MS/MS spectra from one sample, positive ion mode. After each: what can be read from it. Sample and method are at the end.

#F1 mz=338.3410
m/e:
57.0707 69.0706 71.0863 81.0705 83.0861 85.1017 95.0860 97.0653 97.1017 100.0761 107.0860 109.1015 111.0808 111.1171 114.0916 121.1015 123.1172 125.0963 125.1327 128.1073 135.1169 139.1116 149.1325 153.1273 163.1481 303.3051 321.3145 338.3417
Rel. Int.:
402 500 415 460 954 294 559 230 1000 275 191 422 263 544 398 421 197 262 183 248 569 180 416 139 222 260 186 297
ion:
[C4H9+] [C5H9+] [C5H11+] [C6H9+] [C6H11+] [C6H13+] [C7H11+] [C6H9O+] [C7H13+] [C5H10NO+] [C8H11+] [C8H13+] [C7H11O+] [C8H15+] [C6H12NO+] [C9H13+] [C9H15+] [C8H13O+] [C9H17+] [C7H14NO+] [C10H15+] [C9H15O+] [C11H17+] [C10H17O+] [C12H19+] [C22H39+] - [precursor]
Annotation: FA 22:1 amide, C22H43NO, [M+H]+ (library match). The chain is known only by its carbons and double bonds. (fatty acid amide). Eluted at 11.9 min.

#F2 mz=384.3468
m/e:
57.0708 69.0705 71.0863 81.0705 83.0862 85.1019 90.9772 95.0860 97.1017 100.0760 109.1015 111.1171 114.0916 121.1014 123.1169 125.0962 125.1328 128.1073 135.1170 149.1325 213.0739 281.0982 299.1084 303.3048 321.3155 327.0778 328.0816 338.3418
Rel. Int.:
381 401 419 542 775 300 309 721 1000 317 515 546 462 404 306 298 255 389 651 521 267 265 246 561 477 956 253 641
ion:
[C4H9+] [C5H9+] [C5H11+] [C6H9+] [C6H11+] [C6H13+] - [C7H11+] [C7H13+] [C5H10NO+] [C8H13+] [C8H15+] [C6H12NO+] [C9H13+] [C9H15+] [C8H13O+] [C9H17+] [C7H14NO+] [C10H15+] [C11H17+] - - - [C22H39+] [C22H41O+] - - [C22H44NO+]
Annotation: Ion C23H46NO3+, likely [M+H]+ of C23H45NO3; structure open. Eluted at 12.0 min.

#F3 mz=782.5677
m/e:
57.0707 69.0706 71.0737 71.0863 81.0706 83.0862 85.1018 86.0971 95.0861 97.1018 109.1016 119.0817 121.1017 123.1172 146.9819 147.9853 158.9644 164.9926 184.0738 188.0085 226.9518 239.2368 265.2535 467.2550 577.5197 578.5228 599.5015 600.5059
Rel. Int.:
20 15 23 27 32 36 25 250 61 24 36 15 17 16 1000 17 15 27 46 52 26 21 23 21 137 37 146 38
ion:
- - - - - - - [C5H12N+] [C7H11+] - - - - - [C2H5NaO4P+] - - - - [C4H8NNaO4P+] - - - - - - [C37H68NaO4+] -
Annotation: Lipid PC 34:1 (C42H82NO8P, [M+Na]+); chains and positions are not fixed. Eluted at 12.1 min.

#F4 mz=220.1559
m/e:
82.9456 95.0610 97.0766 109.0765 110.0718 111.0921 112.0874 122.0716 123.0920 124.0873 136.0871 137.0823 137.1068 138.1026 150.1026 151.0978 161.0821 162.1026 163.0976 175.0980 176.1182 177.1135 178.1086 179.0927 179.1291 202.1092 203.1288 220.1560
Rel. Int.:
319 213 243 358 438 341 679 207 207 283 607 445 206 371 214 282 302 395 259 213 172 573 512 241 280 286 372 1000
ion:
- [C5H7N2+] [C5H9N2+] [C6H9N2+] [C5H8N3+] [C6H11N2+] [C5H10N3+] [C6H8N3+] [C7H11N2+] [C6H10N3+] [C7H10N3+] [C6H9N4+] [C8H13N2+] [C7H12N3+] [C8H12N3+] [C7H11N4+] [C8H9N4+] [C9H12N3+] [C8H11N4+] [C9H11N4+] [C10H14N3+] - [C8H12N5+] - [C9H15N4+] - [C11H15N4+] [precursor]
Annotation: Ion formula probably C11H18N5+. Eluted at 12.1 min.

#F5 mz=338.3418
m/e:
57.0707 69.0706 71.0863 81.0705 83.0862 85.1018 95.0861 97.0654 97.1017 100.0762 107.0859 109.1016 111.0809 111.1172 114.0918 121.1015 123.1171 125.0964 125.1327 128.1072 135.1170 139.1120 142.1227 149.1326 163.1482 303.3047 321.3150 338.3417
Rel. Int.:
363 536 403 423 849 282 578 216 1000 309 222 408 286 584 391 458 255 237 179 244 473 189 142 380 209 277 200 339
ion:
[C4H9+] [C5H9+] [C5H11+] [C6H9+] [C6H11+] [C6H13+] [C7H11+] [C6H9O+] [C7H13+] [C5H10NO+] [C8H11+] [C8H13+] [C7H11O+] [C8H15+] [C6H12NO+] [C9H13+] [C9H15+] [C8H13O+] [C9H17+] [C7H14NO+] [C10H15+] [C9H15O+] [C8H16NO+] [C11H17+] [C12H19+] [C22H39+] [C22H41O+] [precursor]
Annotation: Composition C22H44NO+; not identified further. Likely class: Fatty Acyls. Eluted at 12.1 min.

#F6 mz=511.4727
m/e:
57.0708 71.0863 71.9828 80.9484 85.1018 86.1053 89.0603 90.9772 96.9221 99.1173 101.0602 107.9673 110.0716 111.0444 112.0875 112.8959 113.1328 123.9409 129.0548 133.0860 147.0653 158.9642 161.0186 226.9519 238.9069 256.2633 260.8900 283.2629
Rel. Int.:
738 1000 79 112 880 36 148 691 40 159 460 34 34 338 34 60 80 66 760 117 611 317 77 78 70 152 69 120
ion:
[C4H9+] [C5H11+] - - [C6H13+] - - - - [C7H15+] [C5H9O2+] - - [C6H7O2+] - - [C8H17+] - [C6H9O3+] - [C6H11O4+] - - - - - - [C18H35O2+]
Annotation: Composition C32H63O4+; not identified further. Likely class: Fatty Acyls. Eluted at 12.2 min.

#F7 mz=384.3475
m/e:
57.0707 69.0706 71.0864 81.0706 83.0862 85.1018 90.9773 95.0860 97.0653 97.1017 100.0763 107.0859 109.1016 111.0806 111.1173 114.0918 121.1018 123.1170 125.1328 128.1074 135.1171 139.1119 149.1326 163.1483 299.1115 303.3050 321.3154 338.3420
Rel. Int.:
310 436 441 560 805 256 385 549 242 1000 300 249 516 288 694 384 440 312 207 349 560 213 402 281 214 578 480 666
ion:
[C4H9+] [C5H9+] [C5H11+] [C6H9+] [C6H11+] [C6H13+] - [C7H11+] [C6H9O+] [C7H13+] [C5H10NO+] [C8H11+] [C8H13+] [C7H11O+] [C8H15+] [C6H12NO+] [C9H13+] [C9H15+] [C9H17+] [C7H14NO+] [C10H15+] [C9H15O+] [C11H17+] [C12H19+] - [C22H39+] [C22H41O+] [C22H44NO+]
Annotation: Composition C23H46NO3+; not identified further. Eluted at 12.2 min.
Chance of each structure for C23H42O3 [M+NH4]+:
CCCCCCCCC=CCCCCCCCCCCCC(=O)OC=O (in silico), p=0.14
not listed, p=0.86

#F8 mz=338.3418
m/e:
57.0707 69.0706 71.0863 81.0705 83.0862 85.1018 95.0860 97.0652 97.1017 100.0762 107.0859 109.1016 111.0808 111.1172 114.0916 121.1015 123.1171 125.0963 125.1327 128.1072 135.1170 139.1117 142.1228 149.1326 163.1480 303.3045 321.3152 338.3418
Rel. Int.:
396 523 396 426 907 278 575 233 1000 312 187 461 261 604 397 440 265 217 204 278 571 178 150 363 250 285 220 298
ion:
[C4H9+] [C5H9+] [C5H11+] [C6H9+] [C6H11+] [C6H13+] [C7H11+] [C6H9O+] [C7H13+] [C5H10NO+] [C8H11+] [C8H13+] [C7H11O+] [C8H15+] [C6H12NO+] [C9H13+] [C9H15+] [C8H13O+] [C9H17+] [C7H14NO+] [C10H15+] [C9H15O+] [C8H16NO+] [C11H17+] [C12H19+] [C22H39+] [C22H41O+] [precursor]
Annotation: Composition C22H44NO+; not identified further. Likely class: Fatty Acyls. Eluted at 12.3 min.

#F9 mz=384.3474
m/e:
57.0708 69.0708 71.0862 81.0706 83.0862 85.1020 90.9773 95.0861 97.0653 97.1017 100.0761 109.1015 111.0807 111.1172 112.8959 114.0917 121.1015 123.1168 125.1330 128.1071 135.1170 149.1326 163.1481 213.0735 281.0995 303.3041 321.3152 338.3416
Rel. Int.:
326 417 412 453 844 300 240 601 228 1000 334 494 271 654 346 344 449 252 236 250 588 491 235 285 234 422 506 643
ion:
[C4H9+] [C5H9+] [C5H11+] [C6H9+] [C6H11+] [C6H13+] - [C7H11+] [C6H9O+] [C7H13+] [C5H10NO+] [C8H13+] [C7H11O+] [C8H15+] - [C6H12NO+] [C9H13+] [C9H15+] [C9H17+] [C7H14NO+] [C10H15+] [C11H17+] [C12H19+] - - - [C22H41O+] [C22H44NO+]
Annotation: Composition C23H46NO3+; not identified further. Eluted at 12.4 min.

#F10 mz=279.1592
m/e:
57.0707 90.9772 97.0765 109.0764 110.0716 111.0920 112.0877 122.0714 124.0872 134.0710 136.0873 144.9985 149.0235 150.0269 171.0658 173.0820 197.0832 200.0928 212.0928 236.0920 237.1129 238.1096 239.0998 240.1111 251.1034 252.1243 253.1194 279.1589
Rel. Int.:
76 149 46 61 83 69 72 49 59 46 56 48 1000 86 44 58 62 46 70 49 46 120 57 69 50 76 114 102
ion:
[C4H9+] - - - - - - - - - - - [C8H5O3+] - [C8H11O4+] [C8H13O4+] - - - - [C13H17O4+] - - - - - - [precursor]
Annotation: Composition C16H23O4+; not identified further. Likely class: Benzene and substituted derivatives. Eluted at 12.4 min.
Chance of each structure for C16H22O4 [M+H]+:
Dibutyl phthalate, CCCCOC(=O)c1ccccc1C(=O)OCCCC, p=0.22
Diisobutyl phthalate, CC(C)COC(=O)c1ccccc1C(=O)OCC(C)C, p=0.06
Octyl hydrogen phthalate, CCCCCCCCOC(=O)c1ccccc1C(=O)O, p=0.06
not listed, p=0.66

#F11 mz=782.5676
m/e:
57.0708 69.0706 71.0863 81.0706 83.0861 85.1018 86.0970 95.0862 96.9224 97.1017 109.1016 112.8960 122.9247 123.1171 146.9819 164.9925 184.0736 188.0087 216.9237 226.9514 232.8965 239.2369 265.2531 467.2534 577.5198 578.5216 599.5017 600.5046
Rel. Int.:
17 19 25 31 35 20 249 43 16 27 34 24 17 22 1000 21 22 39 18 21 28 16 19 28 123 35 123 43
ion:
- - - - - - [C5H12N+] [C7H11+] - - - - - - [C2H5NaO4P+] - - - - - - - - - - - [C37H68NaO4+] -
Annotation: Lipid PC 34:1 (C42H82NO8P, [M+Na]+); chains and positions are not fixed. Eluted at 12.5 min.

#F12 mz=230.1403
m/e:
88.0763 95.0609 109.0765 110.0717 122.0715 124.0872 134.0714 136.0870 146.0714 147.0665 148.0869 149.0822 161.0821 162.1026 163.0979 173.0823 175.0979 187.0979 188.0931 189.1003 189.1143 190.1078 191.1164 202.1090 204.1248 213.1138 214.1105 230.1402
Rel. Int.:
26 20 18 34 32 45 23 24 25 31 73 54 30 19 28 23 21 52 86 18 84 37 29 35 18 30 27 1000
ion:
- [C5H7N2+] [C6H9N2+] [C5H8N3+] [C6H8N3+] [C6H10N3+] [C7H8N3+] [C7H10N3+] [C8H8N3+] [C7H7N4+] [C8H10N3+] [C7H9N4+] [C8H9N4+] [C9H12N3+] [C8H11N4+] [C9H9N4+] [C9H11N4+] [C10H11N4+] [C9H10N5+] - [C10H13N4+] - [C9H13N5+•] [C10H12N5+] [C10H14N5+] [C12H13N4+] - [precursor]
Annotation: Ion formula probably C12H16N5+. Eluted at 12.5 min.

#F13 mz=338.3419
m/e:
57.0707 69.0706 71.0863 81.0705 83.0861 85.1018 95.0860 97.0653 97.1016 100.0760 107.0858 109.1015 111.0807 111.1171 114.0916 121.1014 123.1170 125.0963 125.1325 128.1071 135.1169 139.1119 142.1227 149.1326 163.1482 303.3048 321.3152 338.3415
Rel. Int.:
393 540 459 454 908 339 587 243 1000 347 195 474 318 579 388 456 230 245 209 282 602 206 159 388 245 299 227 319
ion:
[C4H9+] [C5H9+] [C5H11+] [C6H9+] [C6H11+] [C6H13+] [C7H11+] [C6H9O+] [C7H13+] [C5H10NO+] [C8H11+] [C8H13+] [C7H11O+] [C8H15+] [C6H12NO+] [C9H13+] [C9H15+] [C8H13O+] [C9H17+] [C7H14NO+] [C10H15+] [C9H15O+] [C8H16NO+] [C11H17+] [C12H19+] [C22H39+] [C22H41O+] [precursor]
Annotation: FA 22:1 amide, C22H43NO, [M+H]+ (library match). Double-bond position and branching are not determined. Belongs to fatty acid amide. Eluted at 12.5 min.

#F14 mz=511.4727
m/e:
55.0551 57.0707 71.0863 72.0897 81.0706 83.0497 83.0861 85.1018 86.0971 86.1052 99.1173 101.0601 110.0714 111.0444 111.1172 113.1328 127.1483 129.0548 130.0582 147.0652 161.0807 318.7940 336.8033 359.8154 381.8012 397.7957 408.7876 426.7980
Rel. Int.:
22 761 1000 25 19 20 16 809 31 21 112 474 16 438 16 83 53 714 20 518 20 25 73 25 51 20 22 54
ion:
- [C4H9+] [C5H11+] - - - - [C6H13+] - - [C7H15+] [C5H9O2+] - [C6H7O2+] - [C8H17+] [C9H19+] [C6H9O3+] - [C6H11O4+] - - - - - - - -
Annotation: Composition C32H63O4+; not identified further. Likely class: Fatty Acyls. Eluted at 12.7 min.

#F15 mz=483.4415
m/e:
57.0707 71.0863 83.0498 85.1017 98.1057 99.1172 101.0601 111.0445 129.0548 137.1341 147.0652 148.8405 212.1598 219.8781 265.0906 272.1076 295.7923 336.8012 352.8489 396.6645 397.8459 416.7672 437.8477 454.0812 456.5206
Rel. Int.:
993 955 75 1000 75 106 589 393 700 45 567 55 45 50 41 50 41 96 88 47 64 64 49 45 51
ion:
[C4H9+] [C5H11+] [C5H7O+] [C6H13+] - [C7H15+] [C5H9O2+] [C6H7O2+] [C6H9O3+] - [C6H11O4+] - - - - - - - - - - - - - -
Annotation: Ion C30H59O4+, likely [M+H]+ of C30H58O4; structure open. Likely class: Fatty Acyls. Eluted at 12.9 min.
Chance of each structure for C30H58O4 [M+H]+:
bis(10-methylundecyl) hexanedioate, CC(C)CCCCCCCCCOC(=O)CCCCC(=O)OCCCCCCCCCC(C)C, p=0.24
didodecyl hexanedioate, CCCCCCCCCCCCOC(=O)CCCCC(=O)OCCCCCCCCCCCC, p=0.09
bis(2-ethyldecyl) hexanedioate, CCCCCCCCC(CC)COC(=O)CCCCC(=O)OCC(CC)CCCCCCCC, p=0.05
bis(2-butyloctyl) hexanedioate, CCCCCCC(CCCC)COC(=O)CCCCC(=O)OCC(CCCC)CCCCCC, p=0.04
not listed, p=0.58

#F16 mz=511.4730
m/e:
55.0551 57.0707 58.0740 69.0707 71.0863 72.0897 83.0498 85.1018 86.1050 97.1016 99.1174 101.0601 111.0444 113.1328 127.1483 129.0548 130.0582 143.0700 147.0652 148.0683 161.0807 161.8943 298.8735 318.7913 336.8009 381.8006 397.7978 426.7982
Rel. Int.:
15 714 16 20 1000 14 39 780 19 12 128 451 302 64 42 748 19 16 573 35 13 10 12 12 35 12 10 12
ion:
- [C4H9+] - - [C5H11+] - - [C6H13+] - - [C7H15+] [C5H9O2+] [C6H7O2+] [C8H17+] [C9H19+] [C6H9O3+] - - [C6H11O4+] - - - - - - - - -
Annotation: Composition C32H63O4+; not identified further. Likely class: Fatty Acyls. Eluted at 12.9 min.

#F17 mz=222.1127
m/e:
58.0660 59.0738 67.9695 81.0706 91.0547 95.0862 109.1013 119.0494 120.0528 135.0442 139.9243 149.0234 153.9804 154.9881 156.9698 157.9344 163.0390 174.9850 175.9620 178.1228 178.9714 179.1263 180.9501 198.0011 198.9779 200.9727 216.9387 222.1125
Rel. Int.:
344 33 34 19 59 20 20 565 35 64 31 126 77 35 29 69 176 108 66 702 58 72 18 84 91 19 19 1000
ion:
[C3H8N+] - - - [C7H7+] - - [C8H7O+] - [C8H7O2+] - [C8H5O3+] - - - - [C9H7O3+] - - [C11H16NO+] - - - - - - - [precursor]
Annotation: Composition C12H16NO3+; not identified further. Eluted at 12.9 min.
Chance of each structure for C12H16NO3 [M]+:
C[N+](C)(C)CC(=O)c1ccc(C(=O)O)cc1 (in silico), p=0.09
C[N+](C)(C)C(C(=O)O)C(=O)c1ccccc1 (in silico), p=0.07
not listed, p=0.84

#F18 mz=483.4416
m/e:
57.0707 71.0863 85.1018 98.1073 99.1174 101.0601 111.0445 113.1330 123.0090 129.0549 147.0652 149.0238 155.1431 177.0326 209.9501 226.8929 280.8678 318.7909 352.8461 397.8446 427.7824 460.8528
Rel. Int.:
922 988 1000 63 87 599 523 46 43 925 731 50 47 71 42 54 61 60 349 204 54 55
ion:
[C4H9+] [C5H11+] [C6H13+] - [C7H15+] [C5H9O2+] [C6H7O2+] [C8H17+] - [C6H9O3+] [C6H11O4+] - [C10H19O+] - - - - - - - - -
Annotation: Ion C30H59O4+, likely [M+H]+ of C30H58O4; structure open. Likely class: Fatty Acyls. Eluted at 13.1 min.
Chance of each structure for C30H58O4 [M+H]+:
bis(10-methylundecyl) hexanedioate, CC(C)CCCCCCCCCOC(=O)CCCCC(=O)OCCCCCCCCCC(C)C, p=0.24
didodecyl hexanedioate, CCCCCCCCCCCCOC(=O)CCCCC(=O)OCCCCCCCCCCCC, p=0.09
bis(2-ethyldecyl) hexanedioate, CCCCCCCCC(CC)COC(=O)CCCCC(=O)OCC(CC)CCCCCCCC, p=0.05
bis(2-butyloctyl) hexanedioate, CCCCCCC(CCCC)COC(=O)CCCCC(=O)OCC(CCCC)CCCCCC, p=0.04
not listed, p=0.58

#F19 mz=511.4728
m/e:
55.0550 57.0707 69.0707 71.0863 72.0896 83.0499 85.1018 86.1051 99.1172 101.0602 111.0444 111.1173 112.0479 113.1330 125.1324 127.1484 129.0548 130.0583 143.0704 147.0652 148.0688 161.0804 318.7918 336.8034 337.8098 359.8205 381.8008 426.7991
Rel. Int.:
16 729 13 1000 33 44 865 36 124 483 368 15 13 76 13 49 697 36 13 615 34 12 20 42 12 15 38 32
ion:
- [C4H9+] - [C5H11+] - [C5H7O+] [C6H13+] - [C7H15+] [C5H9O2+] [C6H7O2+] - - [C8H17+] - [C9H19+] [C6H9O3+] - - [C6H11O4+] - - - - - - - -
Annotation: Composition C32H63O4+; not identified further. Likely class: Fatty Acyls. Eluted at 13.1 min.

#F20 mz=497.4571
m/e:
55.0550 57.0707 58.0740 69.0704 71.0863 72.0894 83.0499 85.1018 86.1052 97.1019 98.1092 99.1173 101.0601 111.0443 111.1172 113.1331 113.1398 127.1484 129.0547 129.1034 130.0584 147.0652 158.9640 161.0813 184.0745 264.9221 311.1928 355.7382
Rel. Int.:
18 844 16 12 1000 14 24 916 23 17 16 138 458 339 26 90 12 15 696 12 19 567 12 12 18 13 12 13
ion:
- [C4H9+] - - [C5H11+] - - [C6H13+] - - - [C7H15+] [C5H9O2+] [C6H7O2+] - [C8H17+] - - [C6H9O3+] - - [C6H11O4+] - - - - - -
Annotation: Ion C31H61O4+; neutral C31H60O4, RDBE 2; structure open. Eluted at 13.1 min.

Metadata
Sample origin: Mus musculus
MS platform: Q Exactive Plus
Material: cells
Strain: Neuro-2a
Treatment: imidacloprid
Project: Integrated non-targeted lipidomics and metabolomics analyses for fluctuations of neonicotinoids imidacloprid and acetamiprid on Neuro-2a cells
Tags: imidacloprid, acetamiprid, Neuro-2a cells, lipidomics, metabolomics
